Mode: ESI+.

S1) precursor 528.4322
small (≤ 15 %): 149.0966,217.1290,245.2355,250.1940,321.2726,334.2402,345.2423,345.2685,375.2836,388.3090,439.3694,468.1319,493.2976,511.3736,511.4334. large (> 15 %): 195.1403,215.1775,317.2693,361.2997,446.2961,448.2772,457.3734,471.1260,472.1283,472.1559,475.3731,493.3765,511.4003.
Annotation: Not annotated. Elutes at 0.9 min.

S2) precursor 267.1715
small (≤ 15 %): 80.9745 [H2O3P+],211.1086 [C8H20O4P+],211.1172. large (> 15 %): 98.9842 [H4O4P+],155.0458,267.1740 [precursor].
Annotation: [M+H]+ of C12H27O4P: Tributyl phosphate, CCCCOP(=O)(OCCCC)OCCCC. Likely class: Organic phosphoric acids and derivatives. Elutes at 1.2 min.
Candidates for C12H27O4P [M+H]+, with the chance of each: Tributyl phosphate, CCCCOP(=O)(OCCCC)OCCCC (0.92); none of these (0.08)

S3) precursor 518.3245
small (≤ 15 %): 86.0988,104.1074 [C5H14NO+],125.0009 [C2H6O4P+],184.0942,500.3166 [C26H47NO6P+],501.2204. large (> 15 %): 184.0732 [C5H15NO4P+],518.3206 [precursor].
Annotation: LPC 18:3, C26H48NO7P, [M+H]+; lysophosphatidylcholine by its class-specific fragments. Elutes at 1.0 min.

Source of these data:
Organism: Homo sapiens
Time: about 3 weeks, before tenth ECT
Clinical group: treatment-resistant depression
Method: QTOF positive mode
Treatment: electroconvulsive therapy
Material: blood plasma
Study: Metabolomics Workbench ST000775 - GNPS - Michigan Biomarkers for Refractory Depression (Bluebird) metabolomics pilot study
Tags: Metabolomics Workbench, ST000775, MS analysis
